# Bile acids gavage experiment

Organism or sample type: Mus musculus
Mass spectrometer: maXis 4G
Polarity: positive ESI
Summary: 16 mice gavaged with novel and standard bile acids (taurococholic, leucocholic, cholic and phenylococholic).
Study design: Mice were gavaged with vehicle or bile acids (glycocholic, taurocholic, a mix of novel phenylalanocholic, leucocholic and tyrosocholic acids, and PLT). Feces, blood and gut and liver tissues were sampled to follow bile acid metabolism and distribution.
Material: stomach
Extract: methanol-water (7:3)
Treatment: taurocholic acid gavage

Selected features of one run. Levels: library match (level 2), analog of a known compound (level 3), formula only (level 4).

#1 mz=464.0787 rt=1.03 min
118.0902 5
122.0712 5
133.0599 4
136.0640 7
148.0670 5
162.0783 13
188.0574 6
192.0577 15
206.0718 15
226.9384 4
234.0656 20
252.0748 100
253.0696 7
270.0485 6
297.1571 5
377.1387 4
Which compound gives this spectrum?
Tentative: 2-[[9-[(2S,3S,4R,5R)-3,4-dihydroxy-5-(phosphonooxymethyl)oxolan-2-yl]purin-6-yl]amino]butanedioic acid (C14H18N5O11P, [M+H]+), O=C(O)CC(Nc1ncnc2c1ncn2C1OC(COP(=O)(O)O)C(O)C1O)C(=O)O, or a close isomer. Class: Purine nucleotides.
Peak assignments: 188.0574: C8H6N5O+ | 206.0718: C13H8N3+ | 234.0656: C14H8N3O+ | 252.0748: C7H15N3O5P+ | 253.0696: C6H14N4O5P+

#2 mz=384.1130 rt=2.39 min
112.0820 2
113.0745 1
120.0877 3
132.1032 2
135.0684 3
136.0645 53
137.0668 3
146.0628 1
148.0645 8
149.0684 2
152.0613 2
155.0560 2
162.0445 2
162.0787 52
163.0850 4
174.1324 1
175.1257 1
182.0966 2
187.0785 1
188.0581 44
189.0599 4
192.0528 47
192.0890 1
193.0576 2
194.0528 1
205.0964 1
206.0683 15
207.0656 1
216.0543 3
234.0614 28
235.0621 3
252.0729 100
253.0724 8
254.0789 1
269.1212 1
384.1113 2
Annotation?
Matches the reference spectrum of S-N6-succinyladenosine. Formula C14H17N5O8, ion [M+H]+, structure O=C(O)CC(Nc1ncnc2c1ncn2C1OC(CO)C(O)C1O)C(=O)O. Belongs to Nucleosides, nucleotides, and analogues / Purine nucleosides.
Peak assignments: 162.0787: C9H10N2O+• | 188.0581: C10H8N2O2+• | 192.0528: C9H8N2O3+• | 206.0683: C8H8N5O2+ | 252.0729: C9H10N5O4+ (*n1cnc2c(NC(CC(=O)O)C(=O)O)ncnc21) | 384.1113: precursor

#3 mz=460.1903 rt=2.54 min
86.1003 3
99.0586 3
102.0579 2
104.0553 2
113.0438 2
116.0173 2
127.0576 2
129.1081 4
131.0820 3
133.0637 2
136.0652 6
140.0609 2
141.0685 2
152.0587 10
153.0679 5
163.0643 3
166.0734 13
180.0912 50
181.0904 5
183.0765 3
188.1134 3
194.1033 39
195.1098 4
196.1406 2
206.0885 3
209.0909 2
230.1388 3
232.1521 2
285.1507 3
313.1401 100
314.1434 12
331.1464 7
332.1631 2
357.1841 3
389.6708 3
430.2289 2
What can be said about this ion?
5-methyltetrahydrofolic acid, CN1c2c(nc(N)[nH]c2=O)NCC1CNc1ccc(C(=O)NC(CCC(=O)O)C(=O)O)cc1; C20H25N7O6, [M+H]+. No standard was run. Class: Pteridines and derivatives. Estimated probability 0.92.
Structure candidates for C20H25N7O6 [M+H]+, most likely first: 5-methyltetrahydrofolic acid, CN1c2c(nc(N)[nH]c2=O)NCC1CNc1ccc(C(=O)NC(CCC(=O)O)C(=O)O)cc1 (0.92) | other (0.08)

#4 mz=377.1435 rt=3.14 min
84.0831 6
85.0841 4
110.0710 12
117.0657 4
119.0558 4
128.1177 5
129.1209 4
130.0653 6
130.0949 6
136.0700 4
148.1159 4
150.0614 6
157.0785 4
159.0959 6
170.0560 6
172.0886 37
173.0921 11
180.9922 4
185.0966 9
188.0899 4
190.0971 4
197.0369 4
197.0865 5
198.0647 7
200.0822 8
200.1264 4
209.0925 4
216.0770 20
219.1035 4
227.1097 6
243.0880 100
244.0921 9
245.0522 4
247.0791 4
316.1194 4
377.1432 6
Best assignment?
Riboflavin, Cc1cc2nc3c(=O)[nH]c(=O)nc-3n(CC(O)C(O)C(O)CO)c2cc1C or a close isomer (C17H20N4O6, [M+H]+). Class: Pteridines and derivatives. Estimated probability 0.96.
Structure candidates for C17H20N4O6 [M+H]+, most likely first: Riboflavin, Cc1cc2nc3c(=O)[nH]c(=O)nc-3n(CC(O)C(O)C(O)CO)c2cc1C (0.48) | Cc1cc2nc(-c3nnco3)c(=O)n(CC(O)C(O)C(O)CO)c2cc1C (0.12) | Cc1cc2nc3[nH]c(=O)n(CC(O)C(O)C(O)CO)c(=O)c3nc2cc1C (0.07) | Cc1cccc2c1nc1c(=O)n(C)c(=O)nc-1n2CC(O)C(O)C(O)CO (0.06) | other (0.27)
Peak assignments: 110.0710: C5H8N3+ | 128.1177: C6H14N3+ | 130.0653: C9H8N+ | 170.0560: C6H8N3O3+ | 172.0886: C12H12O+• | 185.0966: C13H13O+ | 200.0822: C11H10N3O+ | 209.0925: C10H13N2O3+ | 216.0770: C11H10N3O2+ | 243.0880: C12H11N4O2+ | 377.1432: precursor

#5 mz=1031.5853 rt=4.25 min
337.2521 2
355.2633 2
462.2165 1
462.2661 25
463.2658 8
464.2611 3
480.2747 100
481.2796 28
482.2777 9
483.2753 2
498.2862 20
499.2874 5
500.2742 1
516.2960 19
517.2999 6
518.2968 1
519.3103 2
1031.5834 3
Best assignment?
Ion formula C52H91N2O14S2+; adduct and structure open. Class: Steroids and steroid derivatives. Estimated probability 0.94.
Structure candidates for C26H45NO7S [2M+H]+, most likely first: taurohyocholic acid, CC(CCC(=O)NCCS(=O)(=O)O)C1CCC2C3C(O)C(O)C4CC(O)CCC4(C)C3CCC12C (0.30) | Taurocholic acid, CC(CCC(=O)NCCS(=O)(=O)O)C1CCC2C3C(O)CC4CC(O)CCC4(C)C3CC(O)C12C (0.10) | other (0.60)

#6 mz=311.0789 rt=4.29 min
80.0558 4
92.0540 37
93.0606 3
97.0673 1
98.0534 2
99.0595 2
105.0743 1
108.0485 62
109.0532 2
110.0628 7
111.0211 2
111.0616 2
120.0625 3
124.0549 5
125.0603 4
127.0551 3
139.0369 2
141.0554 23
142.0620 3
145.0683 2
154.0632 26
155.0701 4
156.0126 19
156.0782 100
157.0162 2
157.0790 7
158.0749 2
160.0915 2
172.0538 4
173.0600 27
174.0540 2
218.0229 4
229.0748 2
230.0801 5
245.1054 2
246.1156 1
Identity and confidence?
C12H14N4O4S, seen as [M+H]+. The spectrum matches Sulfadimethoxine, COc1cc(NS(=O)(=O)c2ccc(N)cc2)nc(OC)n1 (MSI level 2). Alternative with the same formula: Sulfadoxine (COc1ncnc(NS(=O)(=O)c2ccc(N)cc2)c1OC). (Benzenoids > Benzene and substituted derivatives).
Peak assignments: 108.0485: C3H10NOS+ | 125.0603: C7H9O2+ | 127.0551: C10H7+ | 141.0554: C7H9O3+ | 154.0632: C8H10O3+• | 155.0701: C8H11O3+ | 218.0229: C6H8N3O4S+ loss of C6H7N

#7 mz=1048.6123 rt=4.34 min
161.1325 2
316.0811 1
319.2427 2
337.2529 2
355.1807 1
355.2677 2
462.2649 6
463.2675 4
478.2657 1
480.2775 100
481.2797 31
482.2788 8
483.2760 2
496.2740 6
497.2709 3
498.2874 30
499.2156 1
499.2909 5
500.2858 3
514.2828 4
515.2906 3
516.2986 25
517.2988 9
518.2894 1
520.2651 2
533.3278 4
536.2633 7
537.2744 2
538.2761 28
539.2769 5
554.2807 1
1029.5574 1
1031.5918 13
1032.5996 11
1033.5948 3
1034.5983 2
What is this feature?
Ion formula C52H94N3O14S2+; adduct and structure open. This ion alone may not settle the call. Estimated probability 0.92.
Peak assignments: 1031.5918: C52H91N2O14S2+ loss of NH3 | 1032.5996: C52H92N2O14S2+•

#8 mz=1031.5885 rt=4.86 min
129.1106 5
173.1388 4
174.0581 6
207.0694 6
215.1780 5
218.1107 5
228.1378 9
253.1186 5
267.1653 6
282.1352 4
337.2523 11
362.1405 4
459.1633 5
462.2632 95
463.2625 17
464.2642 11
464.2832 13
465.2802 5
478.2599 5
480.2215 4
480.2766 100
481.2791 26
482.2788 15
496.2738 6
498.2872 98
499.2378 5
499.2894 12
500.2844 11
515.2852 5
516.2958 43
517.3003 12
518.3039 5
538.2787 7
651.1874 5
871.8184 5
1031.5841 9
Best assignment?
Ion formula C52H91N2O14S2+; adduct and structure open. Class: Steroids and steroid derivatives. Estimated probability 0.94.
Peak assignments: 174.0581: C7H12NO2S+ | 207.0694: C8H15O4S+ | 228.1378: C15H18NO+ | 253.1186: C12H17N2O4+ | 282.1352: C15H24NS2+ | 362.1405: C22H20NO4+ | 462.2632: C29H36NO4+ | 464.2832: C26H42NO4S+ | 651.1874: C26H39N2O13S2+ | 1031.5841: precursor

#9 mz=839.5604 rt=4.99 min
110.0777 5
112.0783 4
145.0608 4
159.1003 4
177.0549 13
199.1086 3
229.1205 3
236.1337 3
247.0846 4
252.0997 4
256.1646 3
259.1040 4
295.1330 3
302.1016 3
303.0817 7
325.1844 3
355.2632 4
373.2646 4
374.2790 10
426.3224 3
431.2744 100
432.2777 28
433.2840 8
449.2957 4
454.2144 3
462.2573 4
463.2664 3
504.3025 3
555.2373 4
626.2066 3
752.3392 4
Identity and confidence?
Ion formula C48H80NaO10+; adduct and structure open. Class: Steroids and steroid derivatives. Estimated probability 1.00.
Peak assignments: 177.0549: C10H9O3+ | 355.2632: C24H35O2+ | 431.2744: C33H35+

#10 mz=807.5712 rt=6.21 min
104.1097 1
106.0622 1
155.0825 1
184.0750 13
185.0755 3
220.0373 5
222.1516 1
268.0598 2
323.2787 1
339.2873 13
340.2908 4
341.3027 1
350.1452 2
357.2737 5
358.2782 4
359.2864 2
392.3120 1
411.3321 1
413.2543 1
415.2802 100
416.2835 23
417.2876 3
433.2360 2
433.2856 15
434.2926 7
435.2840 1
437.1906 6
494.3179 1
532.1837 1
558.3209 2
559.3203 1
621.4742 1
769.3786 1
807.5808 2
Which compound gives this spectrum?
Ion formula C48H80NaO8+; adduct and structure open. Class: Steroids and steroid derivatives. Estimated probability 0.97.
Peak assignments: 339.2873: C19H40NaO3+ | 415.2802: C24H40NaO4+ | 807.5808: precursor

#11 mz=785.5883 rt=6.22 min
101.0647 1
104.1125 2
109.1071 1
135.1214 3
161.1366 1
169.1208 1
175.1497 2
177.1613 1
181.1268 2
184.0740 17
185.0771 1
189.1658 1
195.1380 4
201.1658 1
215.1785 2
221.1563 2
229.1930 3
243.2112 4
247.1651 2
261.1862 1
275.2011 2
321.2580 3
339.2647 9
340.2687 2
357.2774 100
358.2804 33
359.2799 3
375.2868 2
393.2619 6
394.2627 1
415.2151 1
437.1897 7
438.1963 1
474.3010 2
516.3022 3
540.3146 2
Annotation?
Ion formula C48H81O8+; adduct and structure open. Class: Steroids and steroid derivatives. Estimated probability 1.00.
Peak assignments: 184.0740: C9H12O4+• | 357.2774: C24H37O2+ | 393.2619: C23H37O5+

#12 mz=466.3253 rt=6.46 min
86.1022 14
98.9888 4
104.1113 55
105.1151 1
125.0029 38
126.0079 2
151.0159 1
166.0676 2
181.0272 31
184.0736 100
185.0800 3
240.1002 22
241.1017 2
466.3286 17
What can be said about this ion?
Likely formula C23H48NO6P ([M+H]+, ion C23H49NO6P+). Class: Glycerophospholipids. Estimated probability 0.98.
Peak assignments: 184.0736: C5H15NO4P+ | 240.1002: C8H19NO5P+ | 466.3286: precursor

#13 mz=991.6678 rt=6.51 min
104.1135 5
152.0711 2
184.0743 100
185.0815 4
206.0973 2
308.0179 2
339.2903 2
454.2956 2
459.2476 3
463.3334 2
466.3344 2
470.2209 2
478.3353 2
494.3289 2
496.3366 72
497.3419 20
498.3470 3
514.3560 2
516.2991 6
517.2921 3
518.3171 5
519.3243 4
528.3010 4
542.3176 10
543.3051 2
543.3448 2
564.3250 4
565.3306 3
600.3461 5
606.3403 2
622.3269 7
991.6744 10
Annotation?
Ion formula C48H101N2O14P2+; adduct and structure open. Class: Glycerophospholipids. Estimated probability 0.98.
Peak assignments: 184.0743: C5H15NO4P+ | 516.2991: C26H48NO5P2+ | 991.6744: precursor

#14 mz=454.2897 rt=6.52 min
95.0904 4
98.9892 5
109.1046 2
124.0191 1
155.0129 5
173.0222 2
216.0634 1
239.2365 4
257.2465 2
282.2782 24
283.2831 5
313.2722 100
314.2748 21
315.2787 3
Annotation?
[M+H]+ of LPE 16:0, C21H44NO7P (rule-based lipid annotation).
Peak assignments: 282.2782: C18H36NO+

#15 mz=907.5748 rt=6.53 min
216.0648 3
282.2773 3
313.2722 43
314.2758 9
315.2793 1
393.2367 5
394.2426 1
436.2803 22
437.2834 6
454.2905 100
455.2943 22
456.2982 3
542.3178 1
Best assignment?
Ion formula C42H89N2O14P2+; adduct and structure open. Class: Glycerophospholipids. Estimated probability 1.00.
Peak assignments: 436.2803: C25H40O6+•

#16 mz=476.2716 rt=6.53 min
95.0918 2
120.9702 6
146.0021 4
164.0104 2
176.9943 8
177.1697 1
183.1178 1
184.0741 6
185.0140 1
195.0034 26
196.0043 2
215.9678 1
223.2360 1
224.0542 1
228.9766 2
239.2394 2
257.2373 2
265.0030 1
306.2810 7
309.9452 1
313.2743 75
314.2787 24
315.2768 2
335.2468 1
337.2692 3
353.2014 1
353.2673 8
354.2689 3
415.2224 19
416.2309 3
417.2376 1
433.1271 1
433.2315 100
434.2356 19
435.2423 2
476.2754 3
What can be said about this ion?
[M+Na]+ of C21H44NO7P. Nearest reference: LPE 16:0; the fit is partial. (lysophosphatidylethanolamine).
Peak assignments: 195.0034: C3H9NaO6P+ | 313.2743: C19H37O3+ | 353.2673: C19H38NaO4+ | 415.2224: C19H37NaO6P+ loss of C2H7NO | 433.2315: C19H39NaO7P+ loss of C2H5N | 476.2754: precursor

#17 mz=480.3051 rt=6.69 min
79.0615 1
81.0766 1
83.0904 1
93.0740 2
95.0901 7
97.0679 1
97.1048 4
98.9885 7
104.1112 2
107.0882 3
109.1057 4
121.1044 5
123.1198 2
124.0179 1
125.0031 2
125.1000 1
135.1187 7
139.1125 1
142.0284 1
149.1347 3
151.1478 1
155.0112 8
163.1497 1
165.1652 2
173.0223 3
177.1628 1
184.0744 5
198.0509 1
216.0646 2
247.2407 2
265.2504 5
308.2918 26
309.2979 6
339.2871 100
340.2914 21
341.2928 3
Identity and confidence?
Level 3: LPE 18:1 | C23H46NO7P | [M+H]+.
Peak assignments: 155.0112: C3H8O5P+

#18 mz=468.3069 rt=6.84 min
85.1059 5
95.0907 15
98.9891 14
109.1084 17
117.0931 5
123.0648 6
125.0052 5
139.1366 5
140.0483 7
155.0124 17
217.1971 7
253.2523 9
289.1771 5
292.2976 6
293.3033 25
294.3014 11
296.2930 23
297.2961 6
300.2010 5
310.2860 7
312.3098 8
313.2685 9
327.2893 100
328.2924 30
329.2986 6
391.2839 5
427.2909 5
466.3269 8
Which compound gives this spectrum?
Level 3: LPE 17:0 | C22H46NO7P | [M+H]+.
Peak assignments: 123.0648: C4H11O4+ | 253.2523: C17H33O+ | 327.2893: C20H39O3+
